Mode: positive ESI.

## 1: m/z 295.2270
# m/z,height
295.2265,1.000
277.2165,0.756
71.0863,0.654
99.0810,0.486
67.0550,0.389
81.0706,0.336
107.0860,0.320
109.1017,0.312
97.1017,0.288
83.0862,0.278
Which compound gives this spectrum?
Composition C18H31O3+; not identified further. (p = 1.00). RT 293 s.
Peak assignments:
  67.0550 = C5H7+
  71.0863 = C5H11+
  81.0706 = C6H9+
  83.0862 = C6H11+
  97.1017 = C7H13+
  99.0810 = C6H11O+
  107.0860 = C8H11+
  109.1017 = C8H13+
  277.2165 = C18H29O2+
  295.2265 = precursor

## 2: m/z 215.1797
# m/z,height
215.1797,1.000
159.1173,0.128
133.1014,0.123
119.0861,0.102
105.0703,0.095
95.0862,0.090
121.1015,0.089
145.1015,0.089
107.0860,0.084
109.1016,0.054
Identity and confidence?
Composition C16H23+; not identified further. (p = 1.00). RT 293 s.
Peak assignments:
  95.0862 = C7H11+
  105.0703 = C8H9+
  107.0860 = C8H11+
  109.1016 = C8H13+
  119.0861 = C9H11+
  121.1015 = C9H13+
  133.1014 = C10H13+
  145.1015 = C11H13+
  159.1173 = C12H15+
  215.1797 = precursor

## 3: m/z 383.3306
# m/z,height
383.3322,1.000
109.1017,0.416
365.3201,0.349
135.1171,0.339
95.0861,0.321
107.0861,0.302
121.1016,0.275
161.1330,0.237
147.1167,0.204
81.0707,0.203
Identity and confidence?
Composition C27H43O+; not identified further. Class: Steroids and steroid derivatives. (p = 1.00). RT 294 s.
Peak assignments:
  81.0707 = C6H9+
  95.0861 = C7H11+
  107.0861 = C8H11+
  109.1017 = C8H13+
  121.1016 = C9H13+
  135.1171 = C10H15+
  147.1167 = C11H15+
  161.1330 = C12H17+
  383.3322 = precursor

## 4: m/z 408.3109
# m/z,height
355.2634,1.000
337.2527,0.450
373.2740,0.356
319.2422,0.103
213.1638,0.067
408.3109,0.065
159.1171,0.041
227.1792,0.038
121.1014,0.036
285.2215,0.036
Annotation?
Composition C24H42NO4+; not identified further. Class: Steroids and steroid derivatives. (p = 1.00). RT 294 s.
Peak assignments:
  159.1171 = C12H15+
  213.1638 = C16H21+
  319.2422 = C24H31+
  337.2527 = C24H33O+
  355.2634 = C24H35O2+
  373.2740 = C24H37O3+
  408.3109 = precursor

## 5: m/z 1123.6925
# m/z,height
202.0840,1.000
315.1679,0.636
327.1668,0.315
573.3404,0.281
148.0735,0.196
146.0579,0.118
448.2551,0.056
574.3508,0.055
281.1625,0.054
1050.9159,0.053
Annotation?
Unassigned. RT 295 s.

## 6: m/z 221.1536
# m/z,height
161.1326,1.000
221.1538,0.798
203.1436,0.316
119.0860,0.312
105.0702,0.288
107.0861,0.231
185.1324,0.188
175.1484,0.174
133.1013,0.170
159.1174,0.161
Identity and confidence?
Composition C14H21O2+; not identified further. (p = 1.00). RT 298 s.
Peak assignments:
  105.0702 = C8H9+
  107.0861 = C8H11+
  119.0860 = C9H11+
  133.1013 = C10H13+
  159.1174 = C12H15+
  161.1326 = C12H17+
  175.1484 = C13H19+
  185.1324 = C14H17+
  203.1436 = C14H19O+
  221.1538 = precursor

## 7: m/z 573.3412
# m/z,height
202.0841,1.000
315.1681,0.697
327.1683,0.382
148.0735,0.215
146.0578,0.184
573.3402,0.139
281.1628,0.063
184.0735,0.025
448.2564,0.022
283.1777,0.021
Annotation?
Unknown. RT 299 s.

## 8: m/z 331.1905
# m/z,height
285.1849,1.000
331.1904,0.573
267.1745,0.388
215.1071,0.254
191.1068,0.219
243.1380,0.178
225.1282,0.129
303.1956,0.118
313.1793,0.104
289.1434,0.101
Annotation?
Putatively carnosol (C20H26O4, [M+H]+): c12cc(C(C)C)c(O)c(O)c1C13CCCC(C)(C)C1CC2OC3=O. Belongs to Lipids and lipid-like molecules / Prenol lipids. RT 301 s.
Peak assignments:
  191.1068 = C12H15O2+
  215.1071 = C14H15O2+
  225.1282 = C16H17O+
  243.1380 = C16H19O2+
  267.1745 = C19H23O+
  285.1849 = C19H25O2+
  303.1956 = C19H27O3+
  331.1904 = precursor

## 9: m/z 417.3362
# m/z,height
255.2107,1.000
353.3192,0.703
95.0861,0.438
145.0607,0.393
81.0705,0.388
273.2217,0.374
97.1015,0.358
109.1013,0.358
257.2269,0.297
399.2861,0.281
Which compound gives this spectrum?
Composition C27H45O3+; not identified further. Class: Steroids and steroid derivatives. (p = 1.00). RT 301 s.
Peak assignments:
  81.0705 = C6H9+
  95.0861 = C7H11+
  97.1015 = C7H13+
  109.1013 = C8H13+
  255.2107 = C19H27+
  257.2269 = C19H29+
  273.2217 = C19H29O+
Candidates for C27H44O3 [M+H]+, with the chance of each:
  CC(C=O)CCC1OC2CC3C4CCC5CC(O)CCC5(C)C4CCC3(C)C2C1C: 6%
  CC(C)CC=CC(C(=O)O)C1CCC2C3CCC4CC(O)CCC4(C)C3CCC12C (in silico): 4%
  none of these: 90%

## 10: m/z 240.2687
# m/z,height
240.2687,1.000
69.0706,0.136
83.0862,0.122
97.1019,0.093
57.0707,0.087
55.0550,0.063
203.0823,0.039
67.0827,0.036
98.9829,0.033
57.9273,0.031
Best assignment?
Composition C16H34N+; not identified further. (p = 1.00). RT 303 s.
Peak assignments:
  55.0550 = C4H7+
  57.0707 = C4H9+
  69.0706 = C5H9+
  83.0862 = C6H11+
  97.1019 = C7H13+
  240.2687 = precursor

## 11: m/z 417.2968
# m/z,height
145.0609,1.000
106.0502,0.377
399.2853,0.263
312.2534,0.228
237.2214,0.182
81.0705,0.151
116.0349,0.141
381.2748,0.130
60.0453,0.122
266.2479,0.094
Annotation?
Likely formula C21H40N2O6 ([M+H]+, ion C21H41N2O6+). Class: Carboxylic acids and derivatives. (p = 0.97). RT 303 s.
Peak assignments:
  60.0453 = C2H6NO+
  81.0705 = C6H9+
  106.0502 = C3H8NO3+
  116.0349 = C4H6NO3+
  145.0609 = C5H9N2O3+
  237.2214 = C16H29O+
  266.2479 = C17H32NO+
  312.2534 = C18H34NO3+
  381.2748 = C21H37N2O4+
  399.2853 = C21H39N2O5+
Candidates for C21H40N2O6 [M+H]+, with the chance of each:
  CCCCCCCCCCCCCC(O)CC(=O)NCC(=O)NC(CO)C(=O)O (in silico): 15%
  CC(C)CCCCCCCCCCC(O)CC(=O)NCC(=O)NC(CO)C(=O)O (in silico): 6%
  none of these: 79%

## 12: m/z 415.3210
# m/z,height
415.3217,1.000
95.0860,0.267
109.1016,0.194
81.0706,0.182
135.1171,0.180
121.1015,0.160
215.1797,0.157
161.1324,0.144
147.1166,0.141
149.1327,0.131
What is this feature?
Composition C27H43O3+; not identified further. Class: Steroids and steroid derivatives. (p = 1.00). RT 305 s.
Peak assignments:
  81.0706 = C6H9+
  95.0860 = C7H11+
  109.1016 = C8H13+
  121.1015 = C9H13+
  135.1171 = C10H15+
  147.1166 = C11H15+
  149.1327 = C11H17+
  161.1324 = C12H17+
  215.1797 = C16H23+
  415.3217 = precursor

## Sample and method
Species: Homo sapiens
Mass spectrometer: Q Exactive
Material: feces
Treatment: anti-inflammatory diet
Time: visit T1
Method: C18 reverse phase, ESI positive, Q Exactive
Clinical group: rheumatoid arthritis
Extract: methanol-water (1:1)
Dataset: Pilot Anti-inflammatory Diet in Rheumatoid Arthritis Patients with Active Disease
